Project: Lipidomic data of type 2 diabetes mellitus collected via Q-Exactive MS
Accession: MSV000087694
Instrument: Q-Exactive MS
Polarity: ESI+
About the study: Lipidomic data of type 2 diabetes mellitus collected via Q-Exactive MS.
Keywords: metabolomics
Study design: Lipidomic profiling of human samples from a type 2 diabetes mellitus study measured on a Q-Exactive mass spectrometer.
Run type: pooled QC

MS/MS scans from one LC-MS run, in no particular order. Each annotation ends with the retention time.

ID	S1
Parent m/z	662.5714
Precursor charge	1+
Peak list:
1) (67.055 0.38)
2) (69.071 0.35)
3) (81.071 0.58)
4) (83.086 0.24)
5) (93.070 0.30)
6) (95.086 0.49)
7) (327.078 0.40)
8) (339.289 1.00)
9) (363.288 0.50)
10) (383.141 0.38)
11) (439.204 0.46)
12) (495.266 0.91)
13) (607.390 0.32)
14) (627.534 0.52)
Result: Tentative composition C41H76NO5+. RT 940 s.
Peaks:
  339.289 = C21H39O3+
  95.086 = C7H11+
  93.070 = C7H9+
  83.086 = C6H11+
  81.071 = C6H9+
  69.071 = C5H9+
  67.055 = C5H7+

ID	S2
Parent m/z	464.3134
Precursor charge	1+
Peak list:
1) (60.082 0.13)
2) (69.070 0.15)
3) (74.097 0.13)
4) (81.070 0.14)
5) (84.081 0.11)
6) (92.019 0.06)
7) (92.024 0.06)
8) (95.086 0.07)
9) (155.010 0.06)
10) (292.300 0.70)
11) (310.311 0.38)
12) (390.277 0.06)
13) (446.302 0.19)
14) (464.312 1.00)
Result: Level 3: C23H46NO6P | [M+H]+ | LPE O-18:2 or isomer. Class: ether lysophosphatidylethanolamine. RT 277 s.
Peaks:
  464.312 = C23H47NO6P+ precursor
  390.277 = C20H41NO4P+ loss of C3H6O2
  310.311 = C20H40NO+
  292.300 = C20H38N+
  155.010 = C3H8O5P+
  95.086 = C7H11+
  84.081 = C5H10N+
  81.070 = C6H9+

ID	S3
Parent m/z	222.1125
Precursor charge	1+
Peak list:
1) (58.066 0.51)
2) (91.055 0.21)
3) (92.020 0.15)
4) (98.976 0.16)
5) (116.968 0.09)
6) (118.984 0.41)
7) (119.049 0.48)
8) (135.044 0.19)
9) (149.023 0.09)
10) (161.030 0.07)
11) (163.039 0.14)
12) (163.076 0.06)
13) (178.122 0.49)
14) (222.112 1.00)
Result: Ion formula C12H16NO3+; adduct and structure open. RT 567 s.
Peaks:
  222.112 = C12H16NO3+ precursor
  178.122 = C11H16NO+ loss of CO2
  163.076 = C10H11O2+ loss of C2H5NO
  163.039 = C9H7O3+ loss of C3H9N
  149.023 = C8H5O3+ loss of C4H11N
  135.044 = C8H7O2+ loss of C4H9NO
  119.049 = C8H7O+
  91.055 = C7H7+
  58.066 = C3H8N+

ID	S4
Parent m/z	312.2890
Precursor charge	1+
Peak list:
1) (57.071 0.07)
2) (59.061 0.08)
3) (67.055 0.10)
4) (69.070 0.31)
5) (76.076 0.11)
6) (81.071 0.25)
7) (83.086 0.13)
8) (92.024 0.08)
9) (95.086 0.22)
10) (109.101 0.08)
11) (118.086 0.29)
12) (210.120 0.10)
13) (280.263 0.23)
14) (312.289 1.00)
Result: Ion formula C19H38NO2+; adduct and structure open. RT 260 s.
Peaks:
  312.289 = C19H38NO2+ precursor
  118.086 = C5H12NO2+
  109.101 = C8H13+
  95.086 = C7H11+
  83.086 = C6H11+
  81.071 = C6H9+
  76.076 = C3H10NO+
  69.070 = C5H9+
  67.055 = C5H7+
  57.071 = C4H9+

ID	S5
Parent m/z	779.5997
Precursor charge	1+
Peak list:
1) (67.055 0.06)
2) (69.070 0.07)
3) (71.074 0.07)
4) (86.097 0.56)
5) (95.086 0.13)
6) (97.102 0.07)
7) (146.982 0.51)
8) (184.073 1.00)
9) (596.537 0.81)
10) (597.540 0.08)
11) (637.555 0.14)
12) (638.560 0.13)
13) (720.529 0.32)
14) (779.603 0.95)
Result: Ion formula C43H85N2NaO6P+; adduct and structure open. Class: Sphingolipids. RT 890 s.
Peaks:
  779.603 = C43H85N2NaO6P+ precursor
  146.982 = C2H5NaO4P+
  97.102 = C7H13+
  95.086 = C7H11+
  86.097 = C5H12N+
  69.070 = C5H9+
  67.055 = C5H7+

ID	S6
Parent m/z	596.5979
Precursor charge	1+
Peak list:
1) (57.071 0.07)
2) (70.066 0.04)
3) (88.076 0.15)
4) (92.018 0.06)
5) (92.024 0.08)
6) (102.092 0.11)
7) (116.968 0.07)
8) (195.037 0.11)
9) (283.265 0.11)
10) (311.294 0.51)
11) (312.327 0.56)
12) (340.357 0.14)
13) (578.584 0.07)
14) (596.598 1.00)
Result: Ion formula C38H78NO3+; adduct and structure open. RT 976 s.
Peaks:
  596.598 = C38H78NO3+ precursor
  340.357 = C22H46NO+
  312.327 = C20H42NO+
  283.265 = C18H35O2+
  57.071 = C4H9+

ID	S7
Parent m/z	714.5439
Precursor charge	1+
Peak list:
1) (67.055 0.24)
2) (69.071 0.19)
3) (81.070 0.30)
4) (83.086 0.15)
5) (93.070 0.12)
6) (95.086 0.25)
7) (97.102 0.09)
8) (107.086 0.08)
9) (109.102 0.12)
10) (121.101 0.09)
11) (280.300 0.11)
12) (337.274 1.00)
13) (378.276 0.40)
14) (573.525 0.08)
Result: Tentative composition C40H77NO7P+. RT 899 s.
Peaks:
  573.525 = C38H69O3+
  337.274 = C21H37O3+
  280.300 = C19H38N+
  121.101 = C9H13+
  109.102 = C8H13+
  107.086 = C8H11+
  97.102 = C7H13+
  95.086 = C7H11+
  93.070 = C7H9+
  83.086 = C6H11+
  81.070 = C6H9+
  69.071 = C5H9+
  67.055 = C5H7+

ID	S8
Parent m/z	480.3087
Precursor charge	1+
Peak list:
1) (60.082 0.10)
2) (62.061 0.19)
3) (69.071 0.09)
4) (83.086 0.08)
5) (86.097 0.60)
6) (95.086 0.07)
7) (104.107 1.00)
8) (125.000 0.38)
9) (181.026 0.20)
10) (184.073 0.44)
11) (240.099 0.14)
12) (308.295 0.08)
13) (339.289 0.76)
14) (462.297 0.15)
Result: Ion formula C23H47NO7P+; adduct and structure open. Class: Glycerophospholipids. RT 252 s.
Peaks:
  308.295 = C20H38NO+
  240.099 = C8H19NO5P+
  184.073 = C5H15NO4P+
  181.026 = C5H10O5P+
  125.000 = C2H6O4P+
  104.107 = C5H14NO+
  95.086 = C7H11+
  86.097 = C5H12N+
  83.086 = C6H11+
  69.071 = C5H9+
  62.061 = C2H8NO+
  60.082 = C3H10N+

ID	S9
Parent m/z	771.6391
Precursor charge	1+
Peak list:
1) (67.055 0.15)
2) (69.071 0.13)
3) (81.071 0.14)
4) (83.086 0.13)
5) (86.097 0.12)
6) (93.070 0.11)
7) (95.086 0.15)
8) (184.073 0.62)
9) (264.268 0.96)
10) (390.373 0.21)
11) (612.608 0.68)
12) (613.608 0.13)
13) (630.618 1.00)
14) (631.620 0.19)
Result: Ion formula C44H88N2O6P+; adduct and structure open. Class: Organic phosphoric acids and derivatives. RT 960 s.
Peaks:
  630.618 = C42H80NO2+
  390.373 = C26H48NO+
  184.073 = C5H15NO4P+
  95.086 = C7H11+
  93.070 = C7H9+
  86.097 = C5H12N+
  83.086 = C6H11+
  81.071 = C6H9+
  69.071 = C5H9+
  67.055 = C5H7+

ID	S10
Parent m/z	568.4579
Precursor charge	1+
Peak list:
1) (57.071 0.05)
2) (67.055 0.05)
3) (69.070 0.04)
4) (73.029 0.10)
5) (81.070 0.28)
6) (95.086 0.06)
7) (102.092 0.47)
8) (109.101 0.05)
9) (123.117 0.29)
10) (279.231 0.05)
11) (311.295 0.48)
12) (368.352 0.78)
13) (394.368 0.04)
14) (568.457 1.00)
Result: Likely formula C33H61NO6 ([M+H]+, ion C33H62NO6+). RT 692 s.
Peaks:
  568.457 = C33H62NO6+ precursor
  394.368 = C25H48NO2+
  368.352 = C23H46NO2+
  311.295 = C20H39O2+
  123.117 = C9H15+
  109.101 = C8H13+
  102.092 = C5H12NO+
  95.086 = C7H11+
  81.070 = C6H9+
  73.029 = C3H5O2+
  69.070 = C5H9+
  67.055 = C5H7+
  57.071 = C4H9+
Chance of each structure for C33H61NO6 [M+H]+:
  CCCCCCCCCCCCCCCCCC(=O)OCCN1C(C)(C)CC(OC(=O)CCC(=O)O)CC1(C)C (in silico): 22%
  other: 78%

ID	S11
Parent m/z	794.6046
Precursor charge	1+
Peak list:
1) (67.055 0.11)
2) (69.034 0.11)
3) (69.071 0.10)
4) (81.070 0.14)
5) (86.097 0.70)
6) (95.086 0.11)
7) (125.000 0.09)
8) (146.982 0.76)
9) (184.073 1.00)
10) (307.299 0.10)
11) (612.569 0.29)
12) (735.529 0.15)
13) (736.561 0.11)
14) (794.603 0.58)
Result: Ion formula C44H86NNaO7P+; adduct and structure open. Class: Glycerophospholipids. Another ion of the same compound would help confirm this. RT 938 s.
Peaks:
  794.603 = C44H86NNaO7P+ precursor
  146.982 = C2H5NaO4P+
  95.086 = C7H11+
  86.097 = C5H12N+
  81.070 = C6H9+
  69.071 = C5H9+
  69.034 = C4H5O+
  67.055 = C5H7+

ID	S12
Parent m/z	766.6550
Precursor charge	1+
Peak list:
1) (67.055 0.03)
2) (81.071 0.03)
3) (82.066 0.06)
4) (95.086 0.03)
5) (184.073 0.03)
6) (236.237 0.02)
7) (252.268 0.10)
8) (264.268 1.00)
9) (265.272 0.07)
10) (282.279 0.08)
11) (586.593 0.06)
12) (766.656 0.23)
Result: Likely formula C46H89NO8 ([M+H-H2O]+, ion C46H88NO7+). RT 965 s.
Peaks:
  766.656 = C46H88NO7+ precursor
  586.593 = C40H76NO+
  282.279 = C18H36NO+
  264.268 = C18H34N+
  252.268 = C17H34N+
  82.066 = C5H8N+

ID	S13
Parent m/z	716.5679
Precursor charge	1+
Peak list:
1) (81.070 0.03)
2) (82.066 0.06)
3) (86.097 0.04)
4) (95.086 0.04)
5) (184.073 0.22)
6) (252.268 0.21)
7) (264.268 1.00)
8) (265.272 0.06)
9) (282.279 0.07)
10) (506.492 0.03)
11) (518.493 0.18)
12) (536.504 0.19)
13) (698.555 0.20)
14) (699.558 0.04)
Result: HexCer 34:1;O3, C40H77NO9, [M+H]+ (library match). Only the total of carbons and double bonds is known. RT 817 s.
Peaks:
  536.504 = C34H66NO3+
  282.279 = C18H36NO+
  184.073 = C9H12O4+•

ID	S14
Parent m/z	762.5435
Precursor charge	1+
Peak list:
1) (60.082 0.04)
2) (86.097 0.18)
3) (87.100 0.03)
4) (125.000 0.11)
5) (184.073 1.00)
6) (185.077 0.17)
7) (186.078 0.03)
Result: [M+H]+ of PC O-36:7, C44H76NO7P (rule-based lipid annotation). Only the total of carbons and double bonds is known. RT 879 s.
Peaks:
  184.073 = C5H15NO4P+
  125.000 = C2H6O4P+
  86.097 = C5H12N+

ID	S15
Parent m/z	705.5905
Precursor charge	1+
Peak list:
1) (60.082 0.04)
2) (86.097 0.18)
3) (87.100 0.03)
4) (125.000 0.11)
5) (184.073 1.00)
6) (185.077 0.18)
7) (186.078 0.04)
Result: [M+H]+ of SM 34:0;O2, C39H81N2O6P (rule-based lipid annotation). Only the total of carbons and double bonds is known. RT 853 s.
Peaks:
  184.073 = C5H15NO4P+
  125.000 = C2H6O4P+
  86.097 = C5H12N+
  60.082 = C3H10N+

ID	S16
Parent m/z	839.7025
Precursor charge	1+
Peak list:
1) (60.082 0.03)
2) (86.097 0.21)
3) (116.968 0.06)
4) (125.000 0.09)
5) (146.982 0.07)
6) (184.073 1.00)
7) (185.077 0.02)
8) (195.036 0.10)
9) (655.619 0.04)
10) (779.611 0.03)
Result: Likely formula C49H95N2O6P ([M+H]+, ion C49H96N2O6P+). RT 967 s.
Peaks:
  184.073 = C5H15NO4P+
  125.000 = C2H6O4P+
  86.097 = C5H12N+

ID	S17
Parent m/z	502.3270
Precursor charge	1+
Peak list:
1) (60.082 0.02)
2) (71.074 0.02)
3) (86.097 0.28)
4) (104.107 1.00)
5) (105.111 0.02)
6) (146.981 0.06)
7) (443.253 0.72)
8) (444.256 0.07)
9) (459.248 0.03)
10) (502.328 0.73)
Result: Ion formula C24H50NNaO6P+; adduct and structure open. Class: Glycerophospholipids. RT 258 s.
Peaks:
  502.328 = C24H50NNaO6P+ precursor
  146.981 = C2H5NaO4P+
  104.107 = C5H14NO+
  86.097 = C5H12N+

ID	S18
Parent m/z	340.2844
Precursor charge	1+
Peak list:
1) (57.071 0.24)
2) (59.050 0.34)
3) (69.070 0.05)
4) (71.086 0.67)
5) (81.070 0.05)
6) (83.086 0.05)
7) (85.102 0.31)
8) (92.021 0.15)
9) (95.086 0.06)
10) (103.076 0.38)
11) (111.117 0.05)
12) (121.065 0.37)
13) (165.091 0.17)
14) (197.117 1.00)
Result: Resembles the [M+NH4]+ spectrum of MG 18:3 (m/z 370.2952); the precursor differs by -CH2O. Formula C20H34O3, [M+NH4]+. The scaffold is a hypothesis. RT 276 s.
Peaks:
  197.117 = C11H17O3+
  165.091 = C10H13O2+
  121.065 = C8H9O+
  103.076 = C5H11O2+
  85.102 = C6H13+
  71.086 = C5H11+
  59.050 = C3H7O+
  57.071 = C4H9+

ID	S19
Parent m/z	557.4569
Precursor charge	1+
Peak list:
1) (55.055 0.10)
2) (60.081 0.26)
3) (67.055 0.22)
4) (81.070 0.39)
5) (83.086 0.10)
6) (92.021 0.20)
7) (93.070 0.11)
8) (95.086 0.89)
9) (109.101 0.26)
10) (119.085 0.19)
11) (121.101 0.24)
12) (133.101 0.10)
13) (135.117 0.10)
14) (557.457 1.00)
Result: Ion formula C36H61O4+; adduct and structure open. Class: Fatty Acyls. RT 364 s.
Peaks:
  557.457 = C36H61O4+ precursor
  135.117 = C10H15+
  133.101 = C10H13+
  121.101 = C9H13+
  119.085 = C9H11+
  109.101 = C8H13+
  95.086 = C7H11+
  93.070 = C7H9+
  83.086 = C6H11+
  81.070 = C6H9+
  67.055 = C5H7+
  55.055 = C4H7+
